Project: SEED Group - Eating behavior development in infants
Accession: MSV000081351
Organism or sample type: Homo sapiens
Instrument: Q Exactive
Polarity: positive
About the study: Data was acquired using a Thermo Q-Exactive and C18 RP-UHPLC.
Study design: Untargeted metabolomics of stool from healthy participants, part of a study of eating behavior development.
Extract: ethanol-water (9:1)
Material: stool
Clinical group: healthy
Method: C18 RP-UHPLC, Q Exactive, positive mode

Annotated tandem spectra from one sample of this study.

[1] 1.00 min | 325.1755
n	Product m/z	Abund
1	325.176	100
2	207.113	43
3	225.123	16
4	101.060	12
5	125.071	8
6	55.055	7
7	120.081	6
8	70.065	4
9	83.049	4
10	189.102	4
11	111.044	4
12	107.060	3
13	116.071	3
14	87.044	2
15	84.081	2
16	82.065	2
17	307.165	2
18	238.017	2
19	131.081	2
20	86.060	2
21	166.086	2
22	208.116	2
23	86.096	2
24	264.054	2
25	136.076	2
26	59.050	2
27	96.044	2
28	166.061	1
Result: Ion C16H25N2O5+; neutral C16H24N2O5, RDBE 6; structure open.
Peak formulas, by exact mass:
  325.176 = precursor
  307.165 = C16H23N2O4+ (H2O lost)
  225.123 = C11H17N2O3+
  207.113 = C11H15N2O2+
  189.102 = C11H13N2O+
  166.086 = C9H12NO2+
  131.081 = C5H11N2O2+
  125.071 = C6H9N2O+
  120.081 = C8H10N+
  116.071 = C5H10NO2+
  111.044 = C6H7O2+
  107.060 = C6H7N2+
  101.060 = C5H9O2+
  87.044 = C4H7O2+
  86.096 = C5H12N+
  86.060 = C4H8NO+
  84.081 = C5H10N+
  83.049 = C5H7O+
  82.065 = C5H8N+
  70.065 = C4H8N+
  55.055 = C4H7+

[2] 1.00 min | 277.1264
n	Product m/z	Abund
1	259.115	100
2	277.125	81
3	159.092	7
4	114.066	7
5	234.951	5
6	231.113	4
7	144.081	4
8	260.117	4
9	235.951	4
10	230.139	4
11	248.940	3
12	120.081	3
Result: No confident match or formula.

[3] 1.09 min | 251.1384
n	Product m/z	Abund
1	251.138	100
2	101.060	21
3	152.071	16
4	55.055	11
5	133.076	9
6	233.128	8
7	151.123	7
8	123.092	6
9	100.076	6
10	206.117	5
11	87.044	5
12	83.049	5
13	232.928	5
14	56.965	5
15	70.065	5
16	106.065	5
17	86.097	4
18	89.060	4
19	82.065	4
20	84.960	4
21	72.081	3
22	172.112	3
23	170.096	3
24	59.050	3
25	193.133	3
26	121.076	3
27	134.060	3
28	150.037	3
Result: Tentative composition C13H19N2O3+.
Peak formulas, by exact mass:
  251.138 = precursor
  233.128 = C13H17N2O2+ (H2O lost)
  206.117 = C12H16NO2+ (CH3NO lost)
  193.133 = C11H17N2O+ (C2H2O2 lost)
  172.112 = C12H14N+ (CH5NO3 lost)
  170.096 = C12H12N+ (CH7NO3 lost)
  152.071 = C8H10NO2+ (C5H9NO lost)
  151.123 = C9H15N2+
  134.060 = C8H8NO+
  123.092 = C7H11N2+
  121.076 = C7H9N2+
  106.065 = C7H8N+
  101.060 = C5H9O2+
  100.076 = C5H10NO+
  87.044 = C4H7O2+
  86.097 = C5H12N+
  83.049 = C5H7O+
  82.065 = C5H8N+
  72.081 = C4H10N+
  70.065 = C4H8N+
  59.050 = C3H7O+
  55.055 = C4H7+

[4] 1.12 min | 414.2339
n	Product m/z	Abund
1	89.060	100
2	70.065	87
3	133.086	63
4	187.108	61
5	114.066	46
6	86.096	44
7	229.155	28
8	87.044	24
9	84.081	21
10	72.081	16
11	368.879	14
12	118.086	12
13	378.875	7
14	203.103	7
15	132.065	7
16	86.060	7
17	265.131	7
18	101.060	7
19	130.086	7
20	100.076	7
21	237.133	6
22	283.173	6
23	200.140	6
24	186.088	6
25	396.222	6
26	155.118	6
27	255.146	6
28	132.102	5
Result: Ion C18H32N5O6+, likely [M+H]+ of C18H31N5O6; structure open.
Peak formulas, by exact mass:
  396.222 = C18H30N5O5+ (H2O lost)
  229.155 = C11H21N2O3+
  203.103 = C8H15N2O4+
  200.140 = C9H18N3O2+
  187.108 = C8H15N2O3+
  186.088 = C7H12N3O3+
  155.118 = C8H15N2O+
  132.102 = C6H14NO2+
  132.065 = C5H10NO3+
  130.086 = C6H12NO2+
  118.086 = C5H12NO2+
  114.066 = C4H8N3O+
  101.060 = C5H9O2+
  100.076 = C5H10NO+
  89.060 = C4H9O2+
  87.044 = C4H7O2+
  86.096 = C5H12N+
  86.060 = C4H8NO+
  84.081 = C5H10N+
  72.081 = C4H10N+
  70.065 = C4H8N+

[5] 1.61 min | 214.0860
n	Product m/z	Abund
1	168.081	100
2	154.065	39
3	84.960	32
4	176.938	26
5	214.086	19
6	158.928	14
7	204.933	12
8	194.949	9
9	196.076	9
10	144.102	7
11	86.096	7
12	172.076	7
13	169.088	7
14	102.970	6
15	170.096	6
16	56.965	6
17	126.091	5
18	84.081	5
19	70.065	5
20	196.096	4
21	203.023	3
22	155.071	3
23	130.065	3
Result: Composition C13H12NO2+; not identified further.
Peak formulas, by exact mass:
  214.086 = precursor
  196.076 = C13H10NO+ (H2O lost)
  172.076 = C11H10NO+ (C2H2O lost)
  170.096 = C12H12N+ (CO2 lost)
  168.081 = C12H10N+ (CH2O2 lost)
  154.065 = C11H8N+ (C2H4O2 lost)

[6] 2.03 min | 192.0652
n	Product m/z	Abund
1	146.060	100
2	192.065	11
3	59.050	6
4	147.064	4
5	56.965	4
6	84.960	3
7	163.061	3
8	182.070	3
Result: Ion C10H10NO3+, likely [M+H]+ of C10H9NO3; structure open.
Peak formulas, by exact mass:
  192.065 = precursor
  146.060 = C9H8NO+ (CH2O2 lost)
Possible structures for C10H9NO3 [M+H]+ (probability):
  5-hydroxyindole-3-acetic acid, O=C(O)Cc1c[nH]c2ccc(O)cc12 (0.16)
  other (0.84)

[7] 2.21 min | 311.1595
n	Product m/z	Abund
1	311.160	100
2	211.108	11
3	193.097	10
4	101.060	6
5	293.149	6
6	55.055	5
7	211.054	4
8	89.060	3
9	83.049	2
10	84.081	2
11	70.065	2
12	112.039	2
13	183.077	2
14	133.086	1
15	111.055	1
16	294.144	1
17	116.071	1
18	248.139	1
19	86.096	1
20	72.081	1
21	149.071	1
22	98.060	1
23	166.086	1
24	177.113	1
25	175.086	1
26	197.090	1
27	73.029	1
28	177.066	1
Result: Tentative composition C15H23N2O5+.
Peak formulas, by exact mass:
  311.160 = precursor
  293.149 = C15H21N2O4+ (H2O lost)
  211.108 = C10H15N2O3+
  193.097 = C10H13N2O2+
  177.113 = C8H17O4+
  177.066 = C9H9N2O2+
  175.086 = C10H11N2O+
  166.086 = C9H12NO2+
  149.071 = C8H9N2O+
  116.071 = C5H10NO2+
  112.039 = C5H6NO2+
  111.055 = C5H7N2O+
  101.060 = C5H9O2+
  98.060 = C5H8NO+
  89.060 = C4H9O2+
  86.096 = C5H12N+
  84.081 = C5H10N+
  83.049 = C5H7O+
  73.029 = C3H5O2+
  72.081 = C4H10N+
  70.065 = C4H8N+
  55.055 = C4H7+
Possible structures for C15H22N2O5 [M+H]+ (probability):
  5-[[3-(4-carboxybutoxy)-2-pyridinyl]amino]pentanoic acid, O=C(O)CCCCNc1ncccc1OCCCCC(=O)O (0.31)
  O=C(O)CCCCN(CCCCC(=O)O)c1ncccc1O (in silico) (0.03)
  other (0.66)

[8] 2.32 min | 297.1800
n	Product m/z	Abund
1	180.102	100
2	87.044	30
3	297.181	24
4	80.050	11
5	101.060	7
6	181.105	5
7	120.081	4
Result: Composition C15H25N2O4+; not identified further.
Peak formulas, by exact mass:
  297.181 = precursor
  180.102 = C10H14NO2+
  120.081 = C8H10N+
  101.060 = C5H9O2+
  87.044 = C4H7O2+
  80.050 = C5H6N+

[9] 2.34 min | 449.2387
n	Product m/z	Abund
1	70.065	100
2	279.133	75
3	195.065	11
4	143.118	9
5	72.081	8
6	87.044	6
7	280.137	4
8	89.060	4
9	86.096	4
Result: Ion C22H33N4O6+, likely [M+H]+ of C22H32N4O6; structure open.
Peak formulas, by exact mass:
  279.133 = C14H19N2O4+
  195.065 = C10H11O4+
  143.118 = C7H15N2O+
  87.044 = C4H7O2+
  72.081 = C4H10N+
  70.065 = C4H8N+
Possible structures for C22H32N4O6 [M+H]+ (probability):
  CCC(C)C(NC(=O)CN)C(=O)N1CCCC1C(=O)NC(Cc1ccc(O)cc1)C(=O)O (in silico) (0.09)
  CC(C)CC(NC(=O)CN)C(=O)N1CCCC1C(=O)NC(Cc1ccc(O)cc1)C(=O)O (in silico) (0.03)
  other (0.88)

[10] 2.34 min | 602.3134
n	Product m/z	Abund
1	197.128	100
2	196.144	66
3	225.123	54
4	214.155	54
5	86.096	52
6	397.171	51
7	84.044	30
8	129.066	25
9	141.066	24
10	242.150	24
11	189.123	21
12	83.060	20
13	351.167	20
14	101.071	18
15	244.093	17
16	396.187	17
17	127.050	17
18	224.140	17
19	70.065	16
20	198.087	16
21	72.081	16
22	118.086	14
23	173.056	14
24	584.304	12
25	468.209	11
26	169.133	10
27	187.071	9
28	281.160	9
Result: Ion C25H44N7O10+, likely [M+H]+ of C25H43N7O10; structure open. Class: Carboxylic acids and derivatives.
Peak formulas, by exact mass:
  584.304 = C25H42N7O9+ (H2O lost)
  468.209 = C20H30N5O8+
  397.171 = C17H25N4O7+
  242.150 = C11H20N3O3+
  225.123 = C11H17N2O3+
  224.140 = C11H18N3O2+
  214.155 = C10H20N3O2+
  198.087 = C8H12N3O3+
  197.128 = C10H17N2O2+
  196.144 = C10H18N3O+
  189.123 = C8H17N2O3+
  187.071 = C7H11N2O4+
  173.056 = C6H9N2O4+
  169.133 = C9H17N2O+
  141.066 = C6H9N2O2+
  129.066 = C5H9N2O2+
  127.050 = C5H7N2O2+
  118.086 = C5H12NO2+
  101.071 = C4H9N2O+
  86.096 = C5H12N+
  84.044 = C4H6NO+
  83.060 = C4H7N2+
  72.081 = C4H10N+
  70.065 = C4H8N+

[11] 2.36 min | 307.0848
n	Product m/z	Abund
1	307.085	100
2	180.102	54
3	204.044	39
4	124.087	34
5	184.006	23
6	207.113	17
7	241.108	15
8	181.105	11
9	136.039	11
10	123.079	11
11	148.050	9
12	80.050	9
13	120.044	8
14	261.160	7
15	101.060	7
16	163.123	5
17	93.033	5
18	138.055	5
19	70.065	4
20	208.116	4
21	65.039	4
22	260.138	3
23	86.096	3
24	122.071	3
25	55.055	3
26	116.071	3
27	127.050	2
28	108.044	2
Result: Ion C13H15N4O3S+, likely [M+H]+ of C13H14N4O3S; structure open.
Peak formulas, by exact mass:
  307.085 = precursor
  241.108 = C13H13N4O+ (H2O2S lost)
  207.113 = C11H15N2O2+ (C2N2OS lost)
  204.044 = C6H10N3O3S+
  184.006 = C7H6NO3S+
  180.102 = C10H14NO2+
  163.123 = C10H15N2+
  148.050 = C7H6N3O+
  138.055 = C7H8NO2+
  136.039 = C7H6NO2+
  127.050 = C5H7N2O2+
  124.087 = C6H10N3+
  123.079 = C6H9N3+•
  122.071 = C6H8N3+
  120.044 = C7H6NO+
  116.071 = C5H10NO2+
  108.044 = C6H6NO+
  101.060 = C5H9O2+
  93.033 = C6H5O+
  80.050 = C5H6N+
  70.065 = C4H8N+
  65.039 = C5H5+
  55.055 = C4H7+
Possible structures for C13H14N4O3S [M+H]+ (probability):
  Cc1cc(C)nc(NS(=O)(=O)c2ccc(NC=O)cc2)n1 (0.44)
  formylsulfamethin, Cc1cc(NS(=O)(=O)c2ccc(NC=O)cc2)nc(C)n1 (0.17)
  other (0.39)

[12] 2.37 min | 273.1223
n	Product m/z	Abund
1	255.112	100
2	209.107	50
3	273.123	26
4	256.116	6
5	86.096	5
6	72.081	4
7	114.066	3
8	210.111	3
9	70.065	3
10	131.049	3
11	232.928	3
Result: Ion C15H17N2O3+, likely [M+H]+ of C15H16N2O3; structure open. Class: Carboxylic acids and derivatives.
Peak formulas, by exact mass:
  273.123 = precursor
  255.112 = C15H15N2O2+ (H2O lost)
  209.107 = C14H13N2+ (CH2O2 + H2O lost)
  86.096 = C5H12N+
  72.081 = C4H10N+

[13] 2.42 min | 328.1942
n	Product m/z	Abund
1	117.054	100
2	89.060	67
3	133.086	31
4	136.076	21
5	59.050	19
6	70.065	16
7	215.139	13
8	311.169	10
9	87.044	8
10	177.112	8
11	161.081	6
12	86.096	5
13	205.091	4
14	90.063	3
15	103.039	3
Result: Composition C13H30NO8+; not identified further.
Peak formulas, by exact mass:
  311.169 = C13H27O8+ (NH3 lost)
  177.112 = C8H17O4+
  161.081 = C7H13O4+
  117.054 = C5H9O3+
  89.060 = C4H9O2+
  87.044 = C4H7O2+
  59.050 = C3H7O+

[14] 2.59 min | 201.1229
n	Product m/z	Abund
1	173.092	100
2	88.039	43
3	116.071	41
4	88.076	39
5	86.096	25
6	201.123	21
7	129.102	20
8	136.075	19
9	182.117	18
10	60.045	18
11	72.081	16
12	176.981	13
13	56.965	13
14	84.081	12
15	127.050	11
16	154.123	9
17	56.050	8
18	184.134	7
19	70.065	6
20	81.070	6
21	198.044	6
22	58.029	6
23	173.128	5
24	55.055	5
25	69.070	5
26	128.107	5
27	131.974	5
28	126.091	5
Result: Composition C9H17N2O3+; not identified further.
Peak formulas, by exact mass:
  201.123 = precursor
  173.128 = C8H17N2O2+ (CO lost)
  173.092 = C7H13N2O3+ (C2H4 lost)
  136.075 = C8H10NO+ (CH7NO2 lost)
  129.102 = C6H13N2O+ (C3H4O2 lost)
  128.107 = C7H14NO+ (C2H3NO2 lost)
  127.050 = C5H7N2O2+ (C4H10O lost)
  126.091 = C7H12NO+ (C2H5NO2 lost)
  116.071 = C5H10NO2+ (C4H7NO lost)
  88.076 = C4H10NO+
  88.039 = C3H6NO2+
  86.096 = C5H12N+
  84.081 = C5H10N+
  81.070 = C6H9+
  72.081 = C4H10N+
  70.065 = C4H8N+
  69.070 = C5H9+
  60.045 = C2H6NO+
  58.029 = C2H4NO+
  56.050 = C3H6N+
  55.055 = C4H7+

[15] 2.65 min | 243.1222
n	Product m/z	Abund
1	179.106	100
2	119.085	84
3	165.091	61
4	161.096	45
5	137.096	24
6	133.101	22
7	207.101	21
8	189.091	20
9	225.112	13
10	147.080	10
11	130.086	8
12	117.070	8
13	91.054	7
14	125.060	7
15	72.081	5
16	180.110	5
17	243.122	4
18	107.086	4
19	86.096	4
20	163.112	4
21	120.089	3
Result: Ion C12H19O5+, likely [M+H]+ of C12H18O5; structure open.
Peak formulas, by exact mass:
  243.122 = precursor
  225.112 = C12H17O4+ (H2O lost)
  207.101 = C12H15O3+ (2 H2O lost)
  189.091 = C12H13O2+ (3 H2O lost)
  179.106 = C11H15O2+ (CH2O2 + H2O lost)
  165.091 = C10H13O2+ (C2H6O3 lost)
  161.096 = C11H13O+ (CH6O4 lost)
  147.080 = C10H11O+ (C2H8O4 lost)
  137.096 = C9H13O+
  125.060 = C7H9O2+
  119.085 = C9H11+
  117.070 = C9H9+
  91.054 = C7H7+

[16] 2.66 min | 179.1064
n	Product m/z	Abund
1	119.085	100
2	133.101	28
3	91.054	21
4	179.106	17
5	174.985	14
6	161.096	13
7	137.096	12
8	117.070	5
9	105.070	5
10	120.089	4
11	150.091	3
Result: Composition C11H15O2+; not identified further. Co-elutes with 15, which gives this ion as a fragment: possibly formed in the source.
Peak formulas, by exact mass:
  179.106 = precursor
  161.096 = C11H13O+ (H2O lost)
  137.096 = C9H13O+ (C2H2O lost)
  119.085 = C9H11+ (C2H4O2 lost)
  117.070 = C9H9+ (C2H6O2 lost)
  105.070 = C8H9+ (C3H6O2 lost)
  91.054 = C7H7+ (C4H8O2 lost)

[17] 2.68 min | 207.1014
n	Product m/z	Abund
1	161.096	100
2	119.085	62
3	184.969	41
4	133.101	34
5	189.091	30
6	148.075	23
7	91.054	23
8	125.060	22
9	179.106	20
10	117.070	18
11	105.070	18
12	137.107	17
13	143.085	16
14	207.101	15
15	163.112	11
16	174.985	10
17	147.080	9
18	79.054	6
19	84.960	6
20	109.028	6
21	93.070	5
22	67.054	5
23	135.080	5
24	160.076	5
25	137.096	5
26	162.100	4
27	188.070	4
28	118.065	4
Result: Composition C12H15O3+; not identified further. Possibly an in-source product of 15.
Peak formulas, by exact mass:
  207.101 = precursor
  189.091 = C12H13O2+ (H2O lost)
  179.106 = C11H15O2+ (CO lost)
  163.112 = C11H15O+ (CO2 lost)
  161.096 = C11H13O+ (CH2O2 lost)
  147.080 = C10H11O+ (C2H4O2 lost)
  143.085 = C11H11+ (CH2O2 + H2O lost)
  137.096 = C9H13O+ (C3H2O2 lost)
  135.080 = C9H11O+ (C3H4O2 lost)
  125.060 = C7H9O2+ (C5H6O lost)
  119.085 = C9H11+ (C3H4O3 lost)
  117.070 = C9H9+ (C3H6O3 lost)
  109.028 = C6H5O2+ (C6H10O lost)
  105.070 = C8H9+
  93.070 = C7H9+
  91.054 = C7H7+
  79.054 = C6H7+
  67.054 = C5H7+

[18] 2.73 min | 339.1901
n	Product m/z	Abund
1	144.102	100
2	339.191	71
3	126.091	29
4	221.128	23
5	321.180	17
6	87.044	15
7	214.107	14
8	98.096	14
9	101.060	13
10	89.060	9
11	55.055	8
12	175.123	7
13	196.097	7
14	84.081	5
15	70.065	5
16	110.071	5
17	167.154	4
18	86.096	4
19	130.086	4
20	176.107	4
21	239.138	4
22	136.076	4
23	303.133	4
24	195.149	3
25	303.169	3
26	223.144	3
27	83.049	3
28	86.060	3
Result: Best formula C17H26N2O5 as [M+H]+; not identified further.
Peak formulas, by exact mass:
  339.191 = precursor
  321.180 = C17H25N2O4+ (H2O lost)
  239.138 = C12H19N2O3+
  221.128 = C12H17N2O2+
  214.107 = C10H16NO4+
  196.097 = C10H14NO3+
  176.107 = C11H14NO+
  175.123 = C11H15N2+
  167.154 = C10H19N2+
  144.102 = C7H14NO2+
  130.086 = C6H12NO2+
  126.091 = C7H12NO+
  101.060 = C5H9O2+
  98.096 = C6H12N+
  87.044 = C4H7O2+
  86.096 = C5H12N+
  84.081 = C5H10N+
  70.065 = C4H8N+
  55.055 = C4H7+

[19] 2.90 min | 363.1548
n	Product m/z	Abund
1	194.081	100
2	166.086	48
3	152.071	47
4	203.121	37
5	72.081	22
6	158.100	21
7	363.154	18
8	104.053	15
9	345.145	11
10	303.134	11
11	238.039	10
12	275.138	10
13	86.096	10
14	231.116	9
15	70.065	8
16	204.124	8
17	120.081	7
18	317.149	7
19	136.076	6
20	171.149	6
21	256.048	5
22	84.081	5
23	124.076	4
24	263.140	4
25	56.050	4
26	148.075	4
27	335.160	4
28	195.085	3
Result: Ion C18H23N2O6+, likely [M+H]+ of C18H22N2O6; structure open.
Peak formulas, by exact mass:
  363.154 = precursor
  345.145 = C18H21N2O5+ (H2O lost)
  317.149 = C17H21N2O4+ (CH2O2 lost)
  303.134 = C16H19N2O4+ (C2H4O2 lost)
  275.138 = C15H19N2O3+ (C3H4O3 lost)
  263.140 = C14H19N2O3+
  194.081 = C10H12NO3+
  166.086 = C9H12NO2+
  152.071 = C8H10NO2+
  136.076 = C8H10NO+
  124.076 = C7H10NO+
  120.081 = C8H10N+
  86.096 = C5H12N+
  84.081 = C5H10N+
  72.081 = C4H10N+
  70.065 = C4H8N+

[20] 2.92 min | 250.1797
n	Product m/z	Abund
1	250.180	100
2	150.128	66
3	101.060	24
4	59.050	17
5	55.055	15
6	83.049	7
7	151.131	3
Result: Composition C15H24NO2+; not identified further.
Peak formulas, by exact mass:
  250.180 = precursor
  150.128 = C10H16N+
  101.060 = C5H9O2+
  83.049 = C5H7O+
  59.050 = C3H7O+
  55.055 = C4H7+
